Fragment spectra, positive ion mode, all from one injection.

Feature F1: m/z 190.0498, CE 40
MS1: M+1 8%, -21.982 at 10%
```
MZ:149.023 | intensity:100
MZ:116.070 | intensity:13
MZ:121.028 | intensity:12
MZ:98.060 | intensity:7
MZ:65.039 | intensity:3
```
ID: Ion formula C10H8NO3+; adduct and structure open. (p = 0.99). Elutes at 20.0 min.
Fragment ions: 121.028 = C7H5O2+; 149.023 = C8H5O3+

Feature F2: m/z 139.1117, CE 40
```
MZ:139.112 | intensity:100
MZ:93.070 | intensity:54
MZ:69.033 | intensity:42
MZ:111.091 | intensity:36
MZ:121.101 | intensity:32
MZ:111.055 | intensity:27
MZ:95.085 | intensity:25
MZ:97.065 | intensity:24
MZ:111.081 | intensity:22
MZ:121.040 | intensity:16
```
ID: Ion formula C9H15O+; adduct and structure open. Class: Organooxygen compounds. (p = 1.00). Elutes at 20.0 min.
Fragment ions: 69.033 = C4H5O+; 93.070 = C7H9+; 95.085 = C7H11+; 97.065 = C6H9O+; 111.081 = C7H11O+; 121.101 = C9H13+; 139.112 = precursor
Possible structures for C9H14O [M+H]+ (probability): Isophorone, CC1=CC(=O)CC(C)(C)C1: 37%; 3,4,5-trimethylcyclohex-2-en-1-one, CC1=CC(=O)CC(C)C1C: 8%; 3,6-dimethylcyclohept-2-en-1-one, CC1=CC(=O)CC(C)CC1: 4%; 5-ethyl-3-methylcyclohex-2-en-1-one, CCC1CC(=O)C=C(C)C1: 4%; not listed: 47%

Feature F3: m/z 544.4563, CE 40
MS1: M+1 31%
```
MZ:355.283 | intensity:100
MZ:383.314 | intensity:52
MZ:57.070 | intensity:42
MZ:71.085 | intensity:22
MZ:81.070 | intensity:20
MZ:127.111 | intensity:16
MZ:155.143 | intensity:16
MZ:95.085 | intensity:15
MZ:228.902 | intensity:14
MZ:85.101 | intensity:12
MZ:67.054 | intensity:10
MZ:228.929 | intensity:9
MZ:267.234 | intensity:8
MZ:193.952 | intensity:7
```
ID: Likely formula C31H58O6 ([M+NH4]+, ion C31H62NO6+). Class: Glycerolipids. (p = 0.97). Elutes at 19.9 min.
Fragment ions: 57.070 = C4H9+; 67.054 = C5H7+; 71.085 = C5H11+; 81.070 = C6H9+; 85.101 = C6H13+; 95.085 = C7H11+; 127.111 = C8H15O+; 155.143 = C10H19O+; 355.283 = C21H39O4+; 383.314 = C23H43O4+

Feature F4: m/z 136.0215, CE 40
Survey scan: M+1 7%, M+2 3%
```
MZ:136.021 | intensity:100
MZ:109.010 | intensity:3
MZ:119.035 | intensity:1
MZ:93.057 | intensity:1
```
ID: Ion formula C7H6NS+; adduct and structure open. (p = 0.98). Elutes at 20.0 min.
Fragment ions: 109.010 = C6H5S+; 136.021 = precursor

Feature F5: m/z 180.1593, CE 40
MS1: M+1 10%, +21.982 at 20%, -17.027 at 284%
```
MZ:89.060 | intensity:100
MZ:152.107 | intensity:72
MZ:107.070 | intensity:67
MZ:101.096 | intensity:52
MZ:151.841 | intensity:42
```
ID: Ion formula C8H22NO3+; adduct and structure open. (p = 0.92). Elutes at 19.9 min.
Fragment ions: 89.060 = C4H9O2+; 101.096 = C6H13O+; 107.070 = C4H11O3+

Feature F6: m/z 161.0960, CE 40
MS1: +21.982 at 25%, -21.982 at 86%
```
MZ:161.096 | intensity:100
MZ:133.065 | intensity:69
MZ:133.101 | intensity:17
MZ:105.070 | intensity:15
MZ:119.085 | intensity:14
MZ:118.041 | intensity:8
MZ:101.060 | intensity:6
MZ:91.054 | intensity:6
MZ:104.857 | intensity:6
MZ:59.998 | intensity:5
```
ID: Ion formula C11H13O+; adduct and structure open. (p = 1.00). Elutes at 19.9 min.
Fragment ions: 91.054 = C7H7+; 105.070 = C8H9+; 118.041 = C8H6O+•; 119.085 = C9H11+; 133.065 = C9H9O+; 133.101 = C10H13+; 161.096 = precursor

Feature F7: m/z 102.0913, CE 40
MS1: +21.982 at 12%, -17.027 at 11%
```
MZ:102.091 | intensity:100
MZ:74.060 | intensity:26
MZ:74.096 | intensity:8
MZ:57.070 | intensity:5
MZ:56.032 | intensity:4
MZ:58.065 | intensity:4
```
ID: Ion formula C5H12NO+; adduct and structure open. Class: Carboxylic acids and derivatives. (p = 1.00). Elutes at 20.0 min.
Fragment ions: 57.070 = C4H9+; 58.065 = C3H8N+; 74.060 = C3H8NO+; 74.096 = C4H12N+; 102.091 = precursor

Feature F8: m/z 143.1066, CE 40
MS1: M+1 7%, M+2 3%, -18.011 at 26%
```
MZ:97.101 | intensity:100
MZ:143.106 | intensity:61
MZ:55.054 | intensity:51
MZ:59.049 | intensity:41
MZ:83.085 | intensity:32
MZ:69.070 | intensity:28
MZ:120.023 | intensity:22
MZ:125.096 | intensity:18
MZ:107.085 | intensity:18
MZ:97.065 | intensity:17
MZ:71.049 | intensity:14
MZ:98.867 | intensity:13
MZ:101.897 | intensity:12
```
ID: Likely formula C8H14O2 ([M+H]+, ion C8H15O2+). (p = 0.71). Elutes at 20.0 min.
Fragment ions: 55.054 = C4H7+; 59.049 = C3H7O+; 69.070 = C5H9+; 71.049 = C4H7O+; 83.085 = C6H11+; 97.065 = C6H9O+; 97.101 = C7H13+; 107.085 = C8H11+; 125.096 = C8H13O+; 143.106 = precursor

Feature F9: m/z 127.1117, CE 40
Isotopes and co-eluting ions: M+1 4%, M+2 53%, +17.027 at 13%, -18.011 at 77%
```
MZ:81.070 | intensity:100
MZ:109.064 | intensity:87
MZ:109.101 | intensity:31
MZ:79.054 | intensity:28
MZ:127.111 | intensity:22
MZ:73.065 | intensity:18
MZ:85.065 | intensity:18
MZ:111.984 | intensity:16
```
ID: Likely formula C8H14O ([M+H]+, ion C8H15O+). (p = 0.91). Elutes at 20.0 min.
Fragment ions: 73.065 = C4H9O+; 79.054 = C6H7+; 81.070 = C6H9+; 85.065 = C5H9O+; 109.101 = C8H13+; 127.111 = precursor

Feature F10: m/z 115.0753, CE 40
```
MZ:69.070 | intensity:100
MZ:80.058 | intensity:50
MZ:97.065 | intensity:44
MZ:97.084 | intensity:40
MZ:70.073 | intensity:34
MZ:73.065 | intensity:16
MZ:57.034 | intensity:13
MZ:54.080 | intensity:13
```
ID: Likely formula C6H10O2 ([M+H]+, ion C6H11O2+). Class: Lactones. (p = 0.99). Elutes at 19.9 min.
Fragment ions: 57.034 = C3H5O+; 69.070 = C5H9+; 73.065 = C4H9O+; 97.065 = C6H9O+
Possible structures for C6H10O2 [M+H]+ (probability): Caprolactone, O=C1CCCCCO1: 26%; Hexane-2,5-dione, CC(=O)CCC(C)=O: 4%; Gamma-Caprolactone, CCC1CCC(=O)O1: 4%; 3,4-hexanedione, CCC(=O)C(=O)CC: 4%; not listed: 62%

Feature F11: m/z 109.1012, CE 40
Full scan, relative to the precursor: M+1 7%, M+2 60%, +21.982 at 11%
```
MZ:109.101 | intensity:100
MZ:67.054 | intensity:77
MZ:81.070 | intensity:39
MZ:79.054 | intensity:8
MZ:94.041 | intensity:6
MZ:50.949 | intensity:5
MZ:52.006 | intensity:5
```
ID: Ion formula C8H13+; adduct and structure open. (p = 1.00). Elutes at 19.9 min.
Fragment ions: 67.054 = C5H7+; 79.054 = C6H7+; 81.070 = C6H9+; 109.101 = precursor

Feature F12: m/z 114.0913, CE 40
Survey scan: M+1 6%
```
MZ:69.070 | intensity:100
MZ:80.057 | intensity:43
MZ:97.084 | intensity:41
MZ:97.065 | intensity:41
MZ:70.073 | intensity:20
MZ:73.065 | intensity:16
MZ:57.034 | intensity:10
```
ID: Ion formula C6H12NO+; adduct and structure open. (p = 1.00). Elutes at 19.9 min.
Fragment ions: 57.034 = C3H5O+; 69.070 = C5H9+; 73.065 = C4H9O+; 97.065 = C6H9O+

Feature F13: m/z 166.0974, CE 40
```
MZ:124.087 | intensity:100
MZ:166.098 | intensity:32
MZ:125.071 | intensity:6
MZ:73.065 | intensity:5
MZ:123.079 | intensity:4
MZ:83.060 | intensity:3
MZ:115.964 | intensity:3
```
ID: Ion formula C8H12N3O+; adduct and structure open. Class: Organonitrogen compounds. (p = 1.00). Elutes at 19.9 min.
Fragment ions: 73.065 = C4H9O+; 124.087 = C6H10N3+; 125.071 = C6H9N2O+; 166.098 = precursor

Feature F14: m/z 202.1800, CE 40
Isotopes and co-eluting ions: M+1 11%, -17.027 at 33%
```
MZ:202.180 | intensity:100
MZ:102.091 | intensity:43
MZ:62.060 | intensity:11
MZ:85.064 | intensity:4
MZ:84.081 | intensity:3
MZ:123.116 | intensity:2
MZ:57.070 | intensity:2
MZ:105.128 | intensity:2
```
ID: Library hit: 4-Hydroxy-1-(2-hydroxyethyl)-2,2,6,6-tetramethylpiperidine; C11H23NO2; [M+H]+; CC1(C)CC(O)CC(C)(C)N1CCO. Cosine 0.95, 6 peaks. Elutes at 19.9 min.
Fragment ions: 57.070 = C4H9+; 62.060 = C2H8NO+; 84.081 = C5H10N+ tetrahydropyridinium (piperidine type); 85.064 = C5H9O+; 102.091 = C5H12NO+; 123.116 = C9H15+; 202.180 = precursor

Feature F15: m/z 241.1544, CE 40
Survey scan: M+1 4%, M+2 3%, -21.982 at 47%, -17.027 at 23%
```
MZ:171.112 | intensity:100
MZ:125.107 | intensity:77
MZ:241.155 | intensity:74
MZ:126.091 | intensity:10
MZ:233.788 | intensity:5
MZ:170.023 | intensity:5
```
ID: Ion formula C12H21N2O3+; adduct and structure open. Class: Carboxylic acids and derivatives. (p = 0.91). Elutes at 19.9 min.
Fragment ions: 125.107 = C7H13N2+; 126.091 = C7H12NO+; 171.112 = C8H15N2O2+; 241.155 = precursor

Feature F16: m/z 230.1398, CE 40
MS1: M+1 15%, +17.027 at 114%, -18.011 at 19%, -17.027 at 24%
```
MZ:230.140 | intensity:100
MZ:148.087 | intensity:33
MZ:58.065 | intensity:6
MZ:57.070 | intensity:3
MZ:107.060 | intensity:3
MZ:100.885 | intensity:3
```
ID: Tentative composition C12H16N5+. (p = 0.89). Elutes at 19.9 min.
Fragment ions: 57.070 = C4H9+; 58.065 = C3H8N+; 107.060 = C6H7N2+; 148.087 = C8H10N3+; 230.140 = precursor

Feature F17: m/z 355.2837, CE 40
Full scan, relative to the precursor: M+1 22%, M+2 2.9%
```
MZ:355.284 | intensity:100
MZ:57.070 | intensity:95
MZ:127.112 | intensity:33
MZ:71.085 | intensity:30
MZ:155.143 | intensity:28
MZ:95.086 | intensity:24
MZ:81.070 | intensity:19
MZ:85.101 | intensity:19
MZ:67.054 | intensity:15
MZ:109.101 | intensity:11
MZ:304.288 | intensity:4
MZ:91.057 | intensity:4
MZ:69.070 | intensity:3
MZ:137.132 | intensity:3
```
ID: Ion formula C21H39O4+; adduct and structure open. May be an in-source fragment. (p = 0.98). Elutes at 19.9 min.
Fragment ions: 57.070 = C4H9+; 67.054 = C5H7+; 71.085 = C5H11+; 81.070 = C6H9+; 85.101 = C6H13+; 95.086 = C7H11+; 109.101 = C8H13+; 127.112 = C8H15O+; 155.143 = C10H19O+; 355.284 = precursor

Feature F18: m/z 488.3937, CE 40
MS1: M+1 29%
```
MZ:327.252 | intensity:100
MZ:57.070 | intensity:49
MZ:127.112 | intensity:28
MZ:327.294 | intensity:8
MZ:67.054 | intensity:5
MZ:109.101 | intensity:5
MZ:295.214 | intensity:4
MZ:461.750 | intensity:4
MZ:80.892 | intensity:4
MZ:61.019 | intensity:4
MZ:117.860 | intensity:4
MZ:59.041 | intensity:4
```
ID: Tentative composition C27H54NO6+. Elutes at 19.9 min.
Fragment ions: 57.070 = C4H9+; 67.054 = C5H7+; 109.101 = C8H13+; 127.112 = C8H15O+; 327.252 = C19H35O4+

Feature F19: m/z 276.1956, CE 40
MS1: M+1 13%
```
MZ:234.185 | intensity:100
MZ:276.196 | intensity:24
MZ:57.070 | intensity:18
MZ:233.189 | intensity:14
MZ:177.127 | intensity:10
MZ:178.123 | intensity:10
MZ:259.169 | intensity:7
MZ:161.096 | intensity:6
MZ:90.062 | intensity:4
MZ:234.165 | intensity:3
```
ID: Ion formula C17H26NO2+; adduct and structure open. (p = 0.93). Elutes at 19.8 min.
Fragment ions: 57.070 = C4H9+; 161.096 = C11H13O+; 177.127 = C12H17O+; 178.123 = C11H16NO+; 233.189 = C16H25O+; 234.185 = C15H24NO+; 259.169 = C17H23O2+; 276.196 = precursor

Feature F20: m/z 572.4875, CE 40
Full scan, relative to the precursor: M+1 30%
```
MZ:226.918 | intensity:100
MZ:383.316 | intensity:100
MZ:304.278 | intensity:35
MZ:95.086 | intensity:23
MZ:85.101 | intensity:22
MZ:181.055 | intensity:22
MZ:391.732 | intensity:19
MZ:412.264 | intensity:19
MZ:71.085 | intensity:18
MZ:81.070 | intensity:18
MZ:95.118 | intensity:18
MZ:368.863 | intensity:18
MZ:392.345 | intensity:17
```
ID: Lipid: TG 30:0 (C33H62O6, [M+NH4]+). Elutes at 20.0 min.
Fragment ions: 71.085 = C5H11+; 81.070 = C6H9+; 85.101 = C6H13+; 95.086 = C7H11+; 383.316 = C23H43O4+

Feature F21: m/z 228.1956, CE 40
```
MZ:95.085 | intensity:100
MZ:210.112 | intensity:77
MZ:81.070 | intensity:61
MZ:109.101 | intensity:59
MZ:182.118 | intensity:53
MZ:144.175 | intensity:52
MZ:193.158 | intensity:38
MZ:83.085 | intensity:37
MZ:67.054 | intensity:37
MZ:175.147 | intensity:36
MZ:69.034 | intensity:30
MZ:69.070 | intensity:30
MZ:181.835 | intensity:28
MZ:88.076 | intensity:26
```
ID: Ion formula C13H26NO2+; adduct and structure open. (p = 1.00). Elutes at 19.9 min.
Fragment ions: 67.054 = C5H7+; 69.034 = C4H5O+; 69.070 = C5H9+; 81.070 = C6H9+; 83.085 = C6H11+; 88.076 = C4H10NO+; 95.085 = C7H11+; 109.101 = C8H13+; 144.175 = C9H22N+; 175.147 = C13H19+; 193.158 = C13H21O+

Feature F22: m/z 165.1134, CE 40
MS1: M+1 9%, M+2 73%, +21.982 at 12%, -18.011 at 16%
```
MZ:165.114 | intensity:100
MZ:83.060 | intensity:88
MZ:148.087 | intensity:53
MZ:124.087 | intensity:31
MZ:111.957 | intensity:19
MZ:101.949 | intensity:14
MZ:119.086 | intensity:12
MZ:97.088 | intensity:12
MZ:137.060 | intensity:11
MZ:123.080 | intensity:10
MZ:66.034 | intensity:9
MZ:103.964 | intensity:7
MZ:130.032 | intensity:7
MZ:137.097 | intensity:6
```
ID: Ion formula C8H13N4+; adduct and structure open. May be an in-source fragment. (p = 0.93). Elutes at 20.0 min.
Fragment ions: 66.034 = C4H4N+; 83.060 = C4H7N2+; 123.080 = C6H9N3+•; 124.087 = C6H10N3+; 148.087 = C8H10N3+; 165.114 = precursor

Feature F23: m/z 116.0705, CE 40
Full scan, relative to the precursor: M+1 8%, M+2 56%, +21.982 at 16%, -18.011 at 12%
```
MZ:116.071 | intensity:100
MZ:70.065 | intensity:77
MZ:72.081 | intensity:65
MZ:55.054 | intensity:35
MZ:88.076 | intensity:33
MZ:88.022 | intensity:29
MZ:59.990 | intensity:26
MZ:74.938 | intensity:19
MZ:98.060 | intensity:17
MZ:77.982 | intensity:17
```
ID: Likely formula C5H9NO2 ([M+H]+, ion C5H10NO2+). (p = 0.81). Elutes at 19.9 min.
Fragment ions: 55.054 = C4H7+; 70.065 = C4H8N+; 72.081 = C4H10N+; 88.076 = C4H10NO+; 98.060 = C5H8NO+; 116.071 = precursor
Possible structures for C5H9NO2 [M+H]+ (probability): pyrrolidine-1-carboxylic acid, O=C(O)N1CCCC1: 23%; not listed: 77%

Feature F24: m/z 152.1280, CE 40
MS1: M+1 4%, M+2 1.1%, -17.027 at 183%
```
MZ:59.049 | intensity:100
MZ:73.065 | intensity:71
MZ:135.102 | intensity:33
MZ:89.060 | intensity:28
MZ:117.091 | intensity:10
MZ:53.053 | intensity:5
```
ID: Likely formula C6H14O3 ([M+NH4]+, ion C6H18NO3+). Class: Organooxygen compounds. (p = 0.96). Elutes at 19.9 min.
Fragment ions: 59.049 = C3H7O+; 73.065 = C4H9O+; 89.060 = C4H9O2+; 117.091 = C6H13O2+; 135.102 = C6H15O3+

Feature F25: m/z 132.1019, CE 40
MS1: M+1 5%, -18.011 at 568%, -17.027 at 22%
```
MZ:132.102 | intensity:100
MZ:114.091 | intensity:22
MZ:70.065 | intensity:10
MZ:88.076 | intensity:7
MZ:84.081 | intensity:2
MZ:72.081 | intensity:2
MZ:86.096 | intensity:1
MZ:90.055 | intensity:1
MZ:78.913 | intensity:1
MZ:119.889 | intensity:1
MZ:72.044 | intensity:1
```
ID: C6H13NO2, [M+H]+: 4-(2-Hydroxyethyl)morpholine or an isomer (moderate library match). OCCN1CCOCC1. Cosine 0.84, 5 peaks. Elutes at 19.9 min.
Fragment ions: 70.065 = C4H8N+; 84.081 = C5H10N+; 86.096 = C5H12N+; 88.076 = C4H10NO+; 114.091 = C6H12NO+; 132.102 = precursor

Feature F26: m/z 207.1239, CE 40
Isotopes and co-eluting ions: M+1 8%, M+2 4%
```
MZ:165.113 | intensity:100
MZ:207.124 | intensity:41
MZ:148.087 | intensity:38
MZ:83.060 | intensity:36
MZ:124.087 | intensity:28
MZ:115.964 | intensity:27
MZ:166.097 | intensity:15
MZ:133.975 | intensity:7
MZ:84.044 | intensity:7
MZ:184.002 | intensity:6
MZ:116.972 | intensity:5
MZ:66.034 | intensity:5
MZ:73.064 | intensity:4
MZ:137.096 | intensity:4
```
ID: Ion formula C10H15N4O+; adduct and structure open. (p = 0.95). Elutes at 20.0 min.
Fragment ions: 66.034 = C4H4N+; 73.064 = C4H9O+; 83.060 = C4H7N2+; 84.044 = C4H6NO+; 124.087 = C6H10N3+; 148.087 = C8H10N3+; 165.113 = C8H13N4+; 166.097 = C8H12N3O+; 207.124 = precursor

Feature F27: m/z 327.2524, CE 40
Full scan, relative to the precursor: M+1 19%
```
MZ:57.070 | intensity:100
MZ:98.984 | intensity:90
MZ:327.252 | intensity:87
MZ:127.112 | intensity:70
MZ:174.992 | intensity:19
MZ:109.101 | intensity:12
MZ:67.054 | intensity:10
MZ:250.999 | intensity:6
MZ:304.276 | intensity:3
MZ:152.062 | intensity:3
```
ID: Ion formula C19H35O4+; adduct and structure open. May be an in-source fragment. (p = 0.98). Elutes at 19.9 min.
Fragment ions: 57.070 = C4H9+; 67.054 = C5H7+; 109.101 = C8H13+; 127.112 = C8H15O+; 327.252 = precursor

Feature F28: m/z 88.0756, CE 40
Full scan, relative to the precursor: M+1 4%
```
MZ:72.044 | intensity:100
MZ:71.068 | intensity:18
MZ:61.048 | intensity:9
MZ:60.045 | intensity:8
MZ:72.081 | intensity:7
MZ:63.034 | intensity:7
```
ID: Likely formula C4H9NO ([M+H]+, ion C4H10NO+). (p = 0.99). Elutes at 20.0 min.
Fragment ions: 60.045 = C2H6NO+; 72.044 = C3H6NO+
Possible structures for C4H9NO [M+H]+ (probability): Dimethylacetamide, CC(=O)N(C)C: 29%; Isobutyramide, CC(C)C(N)=O: 17%; 1-nitrosobutane, CCCCN=O: 9%; Butyramide, CCCC(N)=O: 5%; not listed: 40%

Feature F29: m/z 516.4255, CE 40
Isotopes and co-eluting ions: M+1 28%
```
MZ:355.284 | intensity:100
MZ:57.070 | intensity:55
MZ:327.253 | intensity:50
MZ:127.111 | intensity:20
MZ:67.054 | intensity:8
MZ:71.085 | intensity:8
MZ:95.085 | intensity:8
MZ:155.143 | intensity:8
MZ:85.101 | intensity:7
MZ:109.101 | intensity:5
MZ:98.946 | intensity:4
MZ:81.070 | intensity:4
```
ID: Likely formula C29H54O6 ([M+NH4]+, ion C29H58NO6+). Class: Glycerolipids. (p = 0.99). Elutes at 19.9 min.
Fragment ions: 57.070 = C4H9+; 67.054 = C5H7+; 71.085 = C5H11+; 85.101 = C6H13+; 95.085 = C7H11+; 109.101 = C8H13+; 127.111 = C8H15O+; 155.143 = C10H19O+; 327.253 = C19H35O4+; 355.284 = C21H39O4+

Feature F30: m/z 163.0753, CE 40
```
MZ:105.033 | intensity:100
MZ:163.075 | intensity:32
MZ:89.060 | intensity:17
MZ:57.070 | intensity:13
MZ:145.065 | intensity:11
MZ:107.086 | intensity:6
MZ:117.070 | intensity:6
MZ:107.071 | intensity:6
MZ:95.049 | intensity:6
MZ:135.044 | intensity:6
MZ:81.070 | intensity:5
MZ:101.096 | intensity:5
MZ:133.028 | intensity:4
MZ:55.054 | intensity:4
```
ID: Ion formula C10H11O2+; adduct and structure open. (p = 1.00). Elutes at 20.0 min.
Fragment ions: 81.070 = C6H9+; 95.049 = C6H7O+; 105.033 = C7H5O+; 107.086 = C8H11+; 117.070 = C9H9+; 133.028 = C8H5O2+; 135.044 = C8H7O2+; 145.065 = C10H9O+; 163.075 = precursor
Possible structures for C10H10O2 [M+H]+ (probability): Benzoylacetone, CC(=O)CC(=O)c1ccccc1: 28%; Allyl benzoate, C=CCOC(=O)c1ccccc1: 10%; not listed: 62%

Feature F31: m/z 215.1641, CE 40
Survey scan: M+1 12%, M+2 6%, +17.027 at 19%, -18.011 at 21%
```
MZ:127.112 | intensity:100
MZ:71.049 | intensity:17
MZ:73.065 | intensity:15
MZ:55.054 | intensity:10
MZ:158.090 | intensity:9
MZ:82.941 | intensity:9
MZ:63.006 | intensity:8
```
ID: Ion formula C12H23O3+; adduct and structure open. (p = 0.96). Elutes at 19.8 min.
Fragment ions: 55.054 = C4H7+; 71.049 = C4H7O+; 73.065 = C4H9O+; 127.112 = C8H15O+

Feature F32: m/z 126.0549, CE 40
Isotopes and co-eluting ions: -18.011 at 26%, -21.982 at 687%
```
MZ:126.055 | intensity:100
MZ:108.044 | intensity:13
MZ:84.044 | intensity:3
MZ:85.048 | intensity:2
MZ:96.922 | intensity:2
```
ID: Ion formula C6H8NO2+; adduct and structure open. (p = 0.98). Elutes at 19.9 min.
Fragment ions: 84.044 = C4H6NO+; 108.044 = C6H6NO+; 126.055 = precursor

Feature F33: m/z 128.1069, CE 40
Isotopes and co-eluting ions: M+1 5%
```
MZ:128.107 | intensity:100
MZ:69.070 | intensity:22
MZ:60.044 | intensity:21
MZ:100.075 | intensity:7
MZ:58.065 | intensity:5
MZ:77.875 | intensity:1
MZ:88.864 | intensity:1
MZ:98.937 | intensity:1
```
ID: Ion formula C7H14NO+; adduct and structure open. (p = 1.00). Elutes at 20.0 min.
Fragment ions: 58.065 = C3H8N+; 60.044 = C2H6NO+; 69.070 = C5H9+; 100.075 = C5H10NO+; 128.107 = precursor

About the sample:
Acquired on: Thermo Q Exactive HF-X Orbitrap
Run type: pooled QC
Method: data-dependent MS/MS, positive mode
Sample: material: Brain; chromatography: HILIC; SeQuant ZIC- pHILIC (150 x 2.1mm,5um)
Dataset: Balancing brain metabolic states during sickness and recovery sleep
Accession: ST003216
